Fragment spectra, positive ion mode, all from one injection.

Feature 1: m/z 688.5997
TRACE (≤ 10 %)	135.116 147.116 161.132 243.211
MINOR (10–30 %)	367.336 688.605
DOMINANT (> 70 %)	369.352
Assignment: [M+NH4]+ of C47H74O2. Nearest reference: CE 20:5; the fit is partial. The chain is known only by its carbons and double bonds. Retention time: 628 s.
Assigned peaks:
135.116 C10H15+
147.116 C11H15+
243.211 C18H27+
369.352 C27H45+
688.605 precursor

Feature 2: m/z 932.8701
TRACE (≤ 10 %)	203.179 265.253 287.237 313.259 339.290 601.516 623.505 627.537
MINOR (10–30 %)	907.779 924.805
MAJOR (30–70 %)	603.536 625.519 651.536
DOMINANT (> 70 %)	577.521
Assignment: Ion C59H114NO6+, likely [M+NH4]+ of C59H110O6; structure open. Confidence 0.90. Retention time: 629 s.
Assigned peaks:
339.290 C21H39O3+
577.521 C37H69O4+
603.536 C39H71O4+

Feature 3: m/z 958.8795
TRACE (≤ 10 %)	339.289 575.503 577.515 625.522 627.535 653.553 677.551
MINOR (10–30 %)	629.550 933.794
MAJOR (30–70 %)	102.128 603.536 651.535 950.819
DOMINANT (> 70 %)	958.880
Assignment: Composition C61H116NO6+; not identified further. Confidence 0.92. Retention time: 630 s.
Assigned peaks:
339.289 C21H39O3+
575.503 C37H67O4+
603.536 C39H71O4+
629.550 C41H73O4+
958.880 precursor

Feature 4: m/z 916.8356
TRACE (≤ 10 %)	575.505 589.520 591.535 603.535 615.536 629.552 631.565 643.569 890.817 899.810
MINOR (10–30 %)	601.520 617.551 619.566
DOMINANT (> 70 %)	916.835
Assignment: Composition C58H110NO6+; not identified further. Confidence 1.00. Retention time: 649 s.
Assigned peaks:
575.505 C37H67O4+
589.520 C38H69O4+
591.535 C38H71O4+
601.520 C39H69O4+
603.535 C39H71O4+
615.536 C40H71O4+
617.551 C40H73O4+
619.566 C40H75O4+
629.552 C41H73O4+
631.565 C41H75O4+
643.569 C42H75O4+
890.817 C56H108NO6+ (C2H2 lost)
899.810 C58H107O6+ (NH3 lost)
916.835 precursor

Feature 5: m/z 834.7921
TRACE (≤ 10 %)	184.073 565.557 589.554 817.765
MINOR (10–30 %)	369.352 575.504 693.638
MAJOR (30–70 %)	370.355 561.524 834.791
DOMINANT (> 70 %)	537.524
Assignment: Ion C53H104NO5+, likely [M+NH4]+ of C53H100O5; structure open. Confidence 0.96. Retention time: 652 s.
Assigned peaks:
369.352 C27H45+
537.524 C35H69O3+
561.524 C37H69O3+
693.638 C44H85O5+
817.765 C53H101O5+ (NH3 lost)
834.791 precursor

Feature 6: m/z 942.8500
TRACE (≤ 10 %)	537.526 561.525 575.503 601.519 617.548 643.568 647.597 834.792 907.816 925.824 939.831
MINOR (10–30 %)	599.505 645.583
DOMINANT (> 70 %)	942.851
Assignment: Lipid: TG 57:4 (C60H108O6, [M+NH4]+). Retention time: 652 s.
Assigned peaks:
537.526 C35H69O3+
561.525 C37H69O3+
599.505 C39H67O4+
601.519 C39H69O4+
643.568 C42H75O4+
645.583 C42H77O4+
834.792 C53H104NO5+
925.824 C60H109O6+ (NH3 lost)
942.851 precursor

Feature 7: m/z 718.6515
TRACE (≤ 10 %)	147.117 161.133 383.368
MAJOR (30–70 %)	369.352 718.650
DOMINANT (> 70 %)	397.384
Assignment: Composition C49H84NO2+; not identified further. Likely class: Steroids and steroid derivatives. Confidence 1.00. Retention time: 654 s.
Assigned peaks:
369.352 C27H45+
383.368 C28H47+
397.384 C29H49+
718.650 precursor

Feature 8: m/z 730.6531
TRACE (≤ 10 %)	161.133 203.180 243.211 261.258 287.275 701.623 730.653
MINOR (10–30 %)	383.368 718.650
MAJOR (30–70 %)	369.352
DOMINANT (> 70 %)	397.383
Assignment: Composition C50H84NO2+; not identified further. Likely class: Steroids and steroid derivatives. Confidence 0.98. Retention time: 654 s.
Assigned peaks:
369.352 C27H45+
383.368 C28H47+
397.383 C29H49+
730.653 precursor

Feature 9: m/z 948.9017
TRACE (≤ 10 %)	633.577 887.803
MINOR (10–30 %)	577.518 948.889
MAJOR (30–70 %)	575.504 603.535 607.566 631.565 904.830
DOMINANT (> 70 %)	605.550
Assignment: Composition C60H118NO6+; not identified further. Confidence 0.93. Retention time: 655 s.
Assigned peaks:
577.518 C37H69O4+
605.550 C39H73O4+
607.566 C39H75O4+
904.830 C57H110NO6+ (C3H8 lost)
948.889 precursor

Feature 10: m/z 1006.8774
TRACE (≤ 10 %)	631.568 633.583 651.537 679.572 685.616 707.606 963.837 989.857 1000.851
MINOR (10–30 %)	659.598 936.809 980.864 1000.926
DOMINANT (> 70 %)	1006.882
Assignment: Composition C65H116NO6+; not identified further. Likely class: Glycerolipids. Confidence 0.98. Retention time: 657 s.
Assigned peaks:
631.568 C41H75O4+
633.583 C41H77O4+
651.537 C43H71O4+
659.598 C43H79O4+
679.572 C45H75O4+
685.616 C45H81O4+
707.606 C43H81NO6+•
936.809 C60H106NO6+ (C5H10 lost)
963.837 C63H111O6+ (C2H5N lost)
980.864 C63H114NO6+ (C2H2 lost)
989.857 C65H113O6+ (NH3 lost)
1006.882 precursor

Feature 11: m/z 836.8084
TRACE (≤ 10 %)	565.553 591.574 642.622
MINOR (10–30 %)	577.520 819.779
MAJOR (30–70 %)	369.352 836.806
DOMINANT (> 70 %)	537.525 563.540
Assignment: Ion formula probably C53H106NO5+. Retention time: 661 s.
Assigned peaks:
369.352 C27H45+
537.525 C35H69O3+
563.540 C37H71O3+
565.553 C37H73O3+
819.779 C53H103O5+ (NH3 lost)
836.806 precursor

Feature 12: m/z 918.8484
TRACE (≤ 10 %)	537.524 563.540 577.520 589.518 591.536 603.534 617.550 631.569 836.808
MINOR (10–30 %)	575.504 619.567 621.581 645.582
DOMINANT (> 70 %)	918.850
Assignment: Composition C58H112NO6+; not identified further. Confidence 0.98. Retention time: 662 s.
Assigned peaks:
537.524 C35H69O3+
563.540 C37H71O3+
575.504 C37H67O4+
577.520 C37H69O4+
589.518 C38H69O4+
591.536 C38H71O4+
603.534 C39H71O4+
617.550 C40H73O4+
619.567 C40H75O4+
621.581 C40H77O4+
631.569 C41H75O4+
645.582 C42H77O4+
836.808 C53H106NO5+ (C5H6O lost)
918.850 precursor

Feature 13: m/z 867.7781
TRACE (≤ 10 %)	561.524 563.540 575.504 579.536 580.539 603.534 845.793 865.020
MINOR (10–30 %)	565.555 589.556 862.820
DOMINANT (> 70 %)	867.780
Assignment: Ion formula probably C55H104NaO5+. Retention time: 665 s.
Assigned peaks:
565.555 C37H73O3+
867.780 precursor

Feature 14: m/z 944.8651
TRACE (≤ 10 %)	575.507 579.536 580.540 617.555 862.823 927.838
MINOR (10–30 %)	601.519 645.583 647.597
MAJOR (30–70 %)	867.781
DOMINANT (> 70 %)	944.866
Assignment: Lipid: TG 57:3 (C60H110O6, [M+NH4]+). Retention time: 665 s.
Assigned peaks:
601.519 C39H69O4+
645.583 C42H77O4+
647.597 C42H79O4+
867.781 C57H103O5+ (C3H11NO lost)
927.838 C60H111O6+ (NH3 lost)
944.866 precursor

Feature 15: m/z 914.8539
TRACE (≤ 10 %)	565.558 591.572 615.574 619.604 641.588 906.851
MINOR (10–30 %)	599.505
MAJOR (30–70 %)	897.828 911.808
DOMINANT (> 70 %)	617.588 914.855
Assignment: Ion C59H112NO5+, likely [M+NH4]+ of C59H108O5; structure open. Confidence 0.90. Retention time: 670 s.
Assigned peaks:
615.574 C41H75O3+
617.588 C41H77O3+
619.604 C41H79O3+
897.828 C59H109O5+ (NH3 lost)
914.855 precursor

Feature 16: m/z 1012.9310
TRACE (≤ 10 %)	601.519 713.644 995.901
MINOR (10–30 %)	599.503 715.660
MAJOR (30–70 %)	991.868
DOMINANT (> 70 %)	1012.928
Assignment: Lipid: TG 62:4 (C65H118O6, [M+NH4]+). Retention time: 688 s.
Assigned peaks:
599.503 C39H67O4+
601.519 C39H69O4+
713.644 C47H85O4+
715.660 C47H87O4+
995.901 C65H119O6+ (NH3 lost)
1012.928 precursor

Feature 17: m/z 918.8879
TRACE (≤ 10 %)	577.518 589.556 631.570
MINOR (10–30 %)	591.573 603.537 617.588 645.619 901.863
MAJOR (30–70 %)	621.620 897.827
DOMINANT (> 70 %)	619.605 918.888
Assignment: Composition C59H116NO5+; not identified further. Confidence 0.99. Retention time: 692 s.
Assigned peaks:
591.573 C39H75O3+
617.588 C41H77O3+
619.605 C41H79O3+
621.620 C41H81O3+
645.619 C43H81O3+
901.863 C59H113O5+ (NH3 lost)
918.888 precursor

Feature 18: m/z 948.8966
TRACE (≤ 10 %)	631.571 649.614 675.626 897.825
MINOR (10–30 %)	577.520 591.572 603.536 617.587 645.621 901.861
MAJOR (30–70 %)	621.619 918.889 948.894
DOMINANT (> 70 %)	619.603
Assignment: Composition C60H118NO6+; not identified further. Confidence 0.98. Retention time: 693 s.
Assigned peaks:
577.520 C37H69O4+
591.572 C39H75O3+
617.587 C41H77O3+
619.603 C41H79O3+
621.619 C41H81O3+
645.621 C43H81O3+
649.614 C42H81O4+
675.626 C44H83O4+
901.861 C59H113O5+ (CH5NO lost)
918.889 C59H116NO5+ (CH2O lost)
948.894 precursor

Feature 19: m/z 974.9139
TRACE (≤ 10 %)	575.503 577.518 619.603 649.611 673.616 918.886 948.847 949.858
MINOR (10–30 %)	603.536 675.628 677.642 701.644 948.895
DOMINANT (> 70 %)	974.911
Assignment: Composition C62H120NO6+; not identified further. Confidence 1.00. Retention time: 693 s.
Assigned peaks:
575.503 C37H67O4+
577.518 C37H69O4+
603.536 C39H71O4+
619.603 C41H79O3+
649.611 C42H81O4+
673.616 C44H81O4+
675.628 C44H83O4+
677.642 C44H85O4+
701.644 C46H85O4+
918.886 C59H116NO5+ (C3H4O lost)
948.895 C60H118NO6+ (C2H2 lost)
974.911 precursor

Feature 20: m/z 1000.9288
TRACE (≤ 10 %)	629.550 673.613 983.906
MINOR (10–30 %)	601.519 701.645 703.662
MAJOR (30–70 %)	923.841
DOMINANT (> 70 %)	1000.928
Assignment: triacylglycerol; TG 61:3; C64H118O6; [M+NH4]+. Retention time: 696 s.
Assigned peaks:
601.519 C39H69O4+
701.645 C46H85O4+
703.662 C46H87O4+
923.841 C61H111O5+ (C3H11NO lost)
983.906 C64H119O6+ (NH3 lost)
1000.928 precursor

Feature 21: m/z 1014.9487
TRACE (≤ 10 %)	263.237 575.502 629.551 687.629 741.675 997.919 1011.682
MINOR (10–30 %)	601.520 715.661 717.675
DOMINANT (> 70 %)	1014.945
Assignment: Level 3: TG 62:3 | C65H120O6 | [M+NH4]+. Retention time: 706 s.
Assigned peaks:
601.520 C39H69O4+
629.551 C41H73O4+
687.629 C45H83O4+
715.661 C47H87O4+
717.675 C47H89O4+
997.919 C65H121O6+ (NH3 lost)
1014.945 precursor

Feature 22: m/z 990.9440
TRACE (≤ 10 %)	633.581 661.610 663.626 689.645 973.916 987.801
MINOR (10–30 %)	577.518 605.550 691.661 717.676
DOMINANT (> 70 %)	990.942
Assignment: triacylglycerol; TG 60:1; C63H120O6; [M+NH4]+. Retention time: 720 s.
Assigned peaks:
577.518 C37H69O4+
605.550 C39H73O4+
633.581 C41H77O4+
661.610 C43H81O4+
663.626 C43H83O4+
689.645 C45H85O4+
691.661 C45H87O4+
717.676 C47H89O4+
990.942 precursor

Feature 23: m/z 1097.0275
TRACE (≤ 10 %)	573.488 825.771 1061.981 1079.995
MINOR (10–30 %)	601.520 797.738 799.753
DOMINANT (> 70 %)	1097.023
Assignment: Ion C71H134NO6+, likely [M+NH4]+ of C71H130O6; structure open. Likely class: Glycerolipids. Confidence 0.98. Retention time: 748 s.
Assigned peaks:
797.738 C53H97O4+
799.753 C53H99O4+
825.771 C55H101O4+
1079.995 C71H131O6+ (NH3 lost)
1097.023 precursor

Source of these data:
Organism or sample type: Mus musculus
Preparation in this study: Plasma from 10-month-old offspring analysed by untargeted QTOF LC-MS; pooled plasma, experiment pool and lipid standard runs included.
Treatment: maternal control diet plus BPA
Time: 10 months
Material: plasma
Dataset: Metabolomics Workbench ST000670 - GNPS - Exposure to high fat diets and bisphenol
